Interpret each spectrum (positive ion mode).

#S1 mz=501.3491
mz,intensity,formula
333.161,60,C19H26O3P+
389.225,999,C23H34O3P+
445.287,885,C27H42O3P+ (C4H8 lost)
501.348,201,C31H50O3P+ (precursor)
Assignment: Likely formula C31H49O3P ([M+H]+, ion C31H50O3P+). Likely class: Benzene and substituted derivatives. (p = 0.97). RT 43.9 min.

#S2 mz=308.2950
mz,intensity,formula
95.085,111,C7H11+
97.101,94,C7H13+
109.101,114,C8H13+
111.117,51,C8H15+
114.091,59,C6H12NO+
121.101,53,C9H13+
123.117,101,C9H15+
128.107,60,C7H14NO+
135.117,86,C10H15+
137.133,57,C10H17+
142.123,51,C8H16NO+
147.118,50,C11H15+
149.133,61,C11H17+
151.149,52,C11H19+
156.138,45,C9H18NO+
161.133,68,C12H17+
170.154,52,C10H20NO+
175.149,61,
177.164,56,C13H21+
184.170,50,C11H22NO+
189.164,52,
191.180,48,C14H23+
193.195,46,C14H25+
198.185,49,C12H24NO+
212.201,64,C13H26NO+ (C7H12 lost)
273.258,460,C20H33+ (H2O + NH3 lost)
291.269,772,C20H35O+ (NH3 lost)
308.295,999,C20H38NO+ (precursor)
Assignment: Ion formula C20H38NO+; adduct and structure open. (p = 0.99). RT 25.9 min.

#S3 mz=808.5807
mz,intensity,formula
146.982,355,C2H5NaO4P+
184.074,999,
603.536,175,C39H71O4+
625.518,542,
626.522,112,
749.511,340,C41H75NaO8P+ (C3H9N lost)
750.516,75,
808.585,223,C44H84NNaO8P+ (precursor)
Assignment: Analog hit: PC 36:1 | [M+Na]+ | delta -2.0157 | -H2. Ion C44H84NNaO8P+, neutral C44H84NO8P. Probably two fewer hydrogens (one more ring or double bond); the site is not known. The scaffold is a hypothesis. RT 59.3 min.

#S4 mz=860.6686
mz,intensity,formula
97.101,65,C7H13+
111.117,56,C8H15+
117.091,137,C6H13O2+
131.071,64,C6H11O3+
133.086,999,C6H13O3+
175.097,42,C8H15O4+
177.112,350,C8H17O4+
221.139,57,C10H21O5+
Assignment: Likely formula C44H90O14 ([M+NH4]+, ion C44H94NO14+). Likely class: Organooxygen compounds. (p = 0.93). RT 30.4 min.
Possible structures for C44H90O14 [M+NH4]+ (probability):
CCCCCCCCCCCCCCCCCCOCCOCCOCCOCCOCCOCCOCCOCCOCCOCCOCCOCCOCCO, p=0.53
none of these, p=0.47

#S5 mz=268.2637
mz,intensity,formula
95.085,24,C7H11+
97.101,44,C7H13+
100.076,21,C5H10NO+
109.101,27,C8H13+
111.080,12,C7H11O+
111.117,29,C8H15+
114.091,40,C6H12NO+
121.101,23,C9H13+
123.117,16,C9H15+
125.096,22,C8H13O+
128.107,36,C7H14NO+
135.117,38,C10H15+
137.133,20,C10H17+
139.112,15,C9H15O+
142.123,35,C8H16NO+
149.133,39,
153.128,19,C10H17O+
156.139,31,C9H18NO+
163.148,34,
167.144,12,C11H19O+
170.154,28,C10H20NO+ (C7H14 lost)
177.164,30,
184.170,25,C11H22NO+ (C6H12 lost)
198.186,21,C12H24NO+ (C5H10 lost)
212.201,22,C13H26NO+ (C4H8 lost)
233.227,199,C17H29+ (H2O + NH3 lost)
251.237,201,C17H31O+ (NH3 lost)
268.264,999,C17H34NO+ (precursor)
Assignment: Ion formula C17H34NO+; adduct and structure open. (p = 0.98). RT 37.5 min.

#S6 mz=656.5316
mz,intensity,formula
97.101,69,C7H13+
111.117,53,C8H15+
117.091,102,C6H13O2+
133.086,999,
177.113,281,
Assignment: Likely formula C34H70O10 ([M+NH4]+, ion C34H74NO10+). (p = 0.99). RT 26.6 min.
Possible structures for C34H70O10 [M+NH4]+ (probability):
CCCCCCCCCCCCCCCCOCCOCCOCCOCCOCCOCCOCCOCCOCCO, p=0.57
none of these, p=0.43

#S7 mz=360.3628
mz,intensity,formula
91.054,221,C7H7+
268.300,400,C18H38N+ (C7H8 lost)
360.363,999,C25H46N+ (precursor)
Assignment: Cetalkonium, CCCCCCCCCCCCCCCC[N+](C)(C)Cc1ccccc1 or a close isomer (C25H46N, [M]+). Likely class: Benzene and substituted derivatives. (p = 0.93). RT 24.3 min.
Possible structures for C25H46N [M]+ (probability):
Cetalkonium, CCCCCCCCCCCCCCCC[N+](C)(C)Cc1ccccc1, p=0.93
none of these, p=0.07

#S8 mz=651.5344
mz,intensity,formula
91.054,500,C7H7+
93.070,514,C7H9+
95.085,884,C7H11+
97.101,294,C7H13+
105.070,350,C8H9+
107.086,391,C8H11+
109.101,501,C8H13+
111.117,220,C8H15+
117.070,307,C9H9+
119.086,343,C9H11+
121.101,562,C9H13+
123.117,144,C9H15+
129.070,110,C10H9+
131.086,541,C10H11+
133.101,272,C10H13+
135.117,490,C10H15+
143.086,171,C11H11+
145.101,267,C11H13+
149.132,203,C11H17+
159.118,160,C12H15+
161.134,132,
163.148,99,C12H19+
173.133,126,C13H17+
201.164,219,C15H21+
265.253,320,C18H33O+
339.290,134,C21H39O3+
340.321,161,
651.537,999,C43H71O4+ (precursor)
Assignment: Likely formula C43H72O5 ([M+H-H2O]+, ion C43H71O4+). (p = 0.90). RT 44.7 min.

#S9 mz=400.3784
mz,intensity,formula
311.295,999,C20H39O2+ (C4H11NO lost)
345.162,65,
400.379,495,C24H50NO3+ (precursor)
Assignment: Ion formula C24H50NO3+; adduct and structure open. (p = 0.97). RT 29.4 min.

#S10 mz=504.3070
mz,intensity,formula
120.966,58,
140.144,287,
141.147,125,
341.306,202,C21H41O3+
363.323,87,
364.327,213,
390.337,139,
391.338,275,
443.254,128,C21H41NaO6P+ (C2H7NO lost)
461.265,999,C21H43NaO7P+ (C2H5N lost)
Assignment: C23H48NO7P, [M+Na]+: LPE 18:0 or an isomer (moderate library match). RT 24.5 min.

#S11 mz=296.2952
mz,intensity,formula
95.085,28,C7H11+
97.101,48,C7H13+
100.075,22,C5H10NO+
109.101,31,C8H13+
111.081,17,C7H11O+
111.117,37,C8H15+
114.091,35,C6H12NO+
121.101,20,C9H13+
123.117,21,C9H15+
125.096,14,C8H13O+
128.107,40,C7H14NO+
135.117,35,C10H15+
137.133,19,C10H17+
142.123,33,C8H16NO+
149.133,40,C11H17+
153.128,17,C10H17O+
156.138,25,C9H18NO+
163.148,24,
170.154,25,C10H20NO+
177.164,26,
184.170,23,C11H22NO+
191.180,16,
198.186,22,C12H24NO+ (C7H14 lost)
226.216,28,C14H28NO+ (C5H10 lost)
240.233,19,C15H30NO+ (C4H8 lost)
261.258,178,C19H33+ (H2O + NH3 lost)
279.269,195,C19H35O+ (NH3 lost)
296.295,999,C19H38NO+ (precursor)
Assignment: Ion formula C19H38NO+; adduct and structure open. (p = 1.00). RT 37.5 min.

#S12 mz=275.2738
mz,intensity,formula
93.070,18,C7H9+
95.085,47,C7H11+
97.101,11,C7H13+
107.086,31,C8H11+
109.101,40,C8H13+
111.117,12,C8H15+
121.101,102,C9H13+
123.117,21,C9H15+
128.954,31,
135.117,163,C10H15+
137.133,14,C10H17+
149.133,119,C11H17+
151.148,10,C11H19+
163.148,78,C12H19+
165.164,10,C12H21+
177.164,56,C13H21+ (C7H14 lost)
179.181,15,C13H23+ (C7H12 lost)
191.180,41,C14H23+ (C6H12 lost)
193.196,18,C14H25+ (C6H10 lost)
205.196,33,C15H25+ (C5H10 lost)
219.211,36,C16H27+ (C4H8 lost)
233.226,13,C17H29+ (C3H6 lost)
275.274,999,C20H35+ (precursor)
Assignment: Ion formula C20H35+; adduct and structure open. (p = 1.00). RT 30.1 min.

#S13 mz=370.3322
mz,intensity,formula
95.085,428,C7H11+
97.101,584,C7H13+
99.080,76,C6H11O+
106.087,35,C4H12NO2+
107.085,41,C8H11+
109.101,458,C8H13+
111.117,346,C8H15+
113.096,104,C7H13O+
121.101,49,C9H13+
123.117,259,C9H15+
125.132,73,C9H17+
127.112,143,C8H15O+
135.118,57,C10H15+
137.133,132,C10H17+
141.128,90,C9H17O+
149.060,37,
149.133,35,C11H17+
151.148,90,C11H19+
165.164,50,C12H21+
179.180,42,C13H23+
305.320,127,
323.331,109,
328.322,99,C20H42NO2+ (C2H2O lost)
334.311,292,C22H40NO+ (2 H2O lost)
339.326,43,
340.358,232,
352.323,303,C22H42NO2+ (H2O lost)
370.334,999,C22H44NO3+ (precursor)
Assignment: Likely formula C22H43NO3 ([M+H]+, ion C22H44NO3+). (p = 0.95). RT 32.8 min.

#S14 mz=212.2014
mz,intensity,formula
94.065,45,C6H8N+
95.085,51,C7H11+
97.065,27,C6H9O+
97.101,98,C7H13+
100.076,35,C5H10NO+
100.112,19,C6H14N+
107.086,31,C8H11+
109.101,24,C8H13+
111.081,29,C7H11O+
111.117,29,C8H15+
114.092,57,C6H12NO+ (C7H14 lost)
119.061,55,
121.101,59,
123.117,24,C9H15+ (C4H11NO lost)
125.096,37,C8H13O+ (C5H13N lost)
128.107,47,C7H14NO+ (C6H12 lost)
135.117,41,C10H15+ (C3H11NO lost)
137.133,14,C10H17+ (C3H9NO lost)
139.112,23,C9H15O+ (C4H11N lost)
142.123,42,C8H16NO+ (C5H10 lost)
149.133,14,C11H17+ (C2H9NO lost)
153.138,32,
156.139,23,C9H18NO+ (C4H8 lost)
170.191,15,C11H24N+ (C2H2O lost)
177.164,253,C13H21+ (H2O + NH3 lost)
195.093,32,
195.175,169,C13H23O+ (NH3 lost)
212.201,999,C13H26NO+ (precursor)
Assignment: Ion formula C13H26NO+; adduct and structure open. (p = 0.99). RT 23.9 min.

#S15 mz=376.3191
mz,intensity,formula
113.060,8,C6H9O2+
131.070,9,
376.319,999,C22H43NNaO2+ (precursor)
Assignment: Ion formula C22H43NNaO2+; adduct and structure open. Another ion of the same compound would help confirm this. (p = 0.96). RT 23.7 min.

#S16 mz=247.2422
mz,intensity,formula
93.070,37,C7H9+
95.085,61,C7H11+
97.101,24,C7H13+
107.086,75,C8H11+
109.101,73,C8H13+
111.117,9,C8H15+
121.101,170,C9H13+
123.117,51,C9H15+
124.086,10,
135.081,9,
135.117,168,C10H15+
137.133,30,C10H17+
149.060,10,
149.133,168,C11H17+ (C7H14 lost)
151.149,30,C11H19+ (C7H12 lost)
163.148,199,C12H19+ (C6H12 lost)
165.163,21,C12H21+ (C6H10 lost)
177.164,146,C13H21+ (C5H10 lost)
191.180,126,C14H23+ (C4H8 lost)
205.195,38,C15H25+ (C3H6 lost)
247.242,999,C18H31+ (precursor)
Assignment: Ion formula C18H31+; adduct and structure open. (p = 1.00). RT 23.4 min.

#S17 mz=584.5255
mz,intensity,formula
256.264,87,C16H34NO+
264.270,71,C18H34N+
270.281,90,C17H36NO+
284.295,164,C18H38NO+
296.332,999,C20H42N+
299.319,241,
312.326,65,C20H42NO+
328.322,73,C20H42NO2+
380.426,180,C26H54N+
394.442,172,C27H56N+
408.458,163,C28H58N+
422.474,74,C29H60N+
426.431,530,C27H56NO2+
440.447,509,C28H58NO2+
450.506,65,
454.462,348,C29H60NO2+
464.519,82,C32H66N+
468.478,252,C30H62NO2+
478.538,85,
482.494,230,C31H64NO2+
496.510,298,C32H66NO2+ (C3H4O3 lost)
506.566,68,
510.526,406,C33H68NO2+ (C2H2O3 lost)
524.541,483,
538.556,385,
550.593,110,
552.571,80,
566.591,475,
Assignment: Ion formula C35H70NO5+; adduct and structure open. (p = 0.99). RT 58.5 min.

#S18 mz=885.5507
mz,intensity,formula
166.204,59,
169.908,59,
178.959,61,
178.966,57,
184.076,86,
221.993,61,
261.040,71,C13H9O6+
269.227,175,C20H29+
279.077,60,
283.018,92,
287.238,168,C20H31O+
291.046,59,
317.066,65,C16H13O7+
319.849,60,
333.737,69,
339.290,455,C21H39O3+
343.262,134,
369.278,98,
389.263,60,
405.136,55,
430.405,62,
521.208,56,
569.487,136,
625.277,64,
625.519,999,
731.542,97,
850.857,67,
869.446,62,
Assignment: Lipid PI 38:5 (C47H81O13P, [M+H]+); chains and positions are not fixed. (p = 0.90). RT 43.5 min.

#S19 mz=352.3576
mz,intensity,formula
93.070,81,C7H9+
95.085,328,C7H11+
97.065,108,C6H9O+
97.101,493,C7H13+
100.076,249,C5H10NO+
107.086,145,C8H11+
109.101,337,C8H13+
111.081,157,C7H11O+
111.117,290,C8H15+
114.092,228,C6H12NO+
121.101,287,C9H13+
123.117,161,C9H15+
125.096,126,C8H13O+
128.107,218,C7H14NO+
135.117,383,C10H15+
139.113,127,C9H15O+
142.123,105,C8H16NO+
149.133,279,C11H17+
153.128,89,C10H17O+
156.139,129,C9H18NO+
163.149,170,C12H19+
177.164,104,C13H21+
184.170,84,C11H22NO+
270.244,78,
310.348,125,C21H44N+ (C2H2O lost)
317.322,175,C23H41+ (H2O + NH3 lost)
335.333,155,C23H43O+ (NH3 lost)
352.358,999,C23H46NO+ (precursor)
Assignment: Likely formula C23H45NO ([M+H]+, ion C23H46NO+). (p = 0.94). RT 42.1 min.

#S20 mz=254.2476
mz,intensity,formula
95.086,22,C7H11+
97.064,12,C6H9O+
97.101,28,C7H13+
100.076,19,C5H10NO+
100.112,22,C6H14N+
109.101,22,C8H13+
111.081,13,C7H11O+
111.117,21,C8H15+
114.091,25,C6H12NO+
121.101,13,C9H13+
123.116,17,C9H15+
125.096,12,C8H13O+
128.108,27,C7H14NO+
135.117,35,C10H15+
137.132,13,C10H17+
139.112,12,C9H15O+
142.123,24,C8H16NO+
149.133,30,
153.128,11,C10H17O+
156.138,17,C9H18NO+ (C7H14 lost)
163.148,22,
170.154,18,C10H20NO+ (C6H12 lost)
184.171,10,
195.186,16,
198.184,13,
219.211,161,C16H27+ (H2O + NH3 lost)
237.222,150,C16H29O+ (NH3 lost)
254.248,999,C16H32NO+ (precursor)
Assignment: Likely formula C16H31NO ([M+H]+, ion C16H32NO+). (p = 0.91). RT 37.6 min.

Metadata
Source: Homo sapiens
Mass spectrometer: LTQ Orbitrap Velos
Study design: Primary human lung fibroblasts were infected with recombinant MERS coronavirus (icMERS-CoV) or mock-infected, and cells were collected over a 0 to 48 h time course for lipidomics. The design compares infected with time-matched mock cells, with five replicates per condition.
Treatment: icMERS-CoV infection
Method: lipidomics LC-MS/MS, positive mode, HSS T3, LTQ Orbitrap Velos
Material: primary lung fibroblasts
Time: 48 h
Project: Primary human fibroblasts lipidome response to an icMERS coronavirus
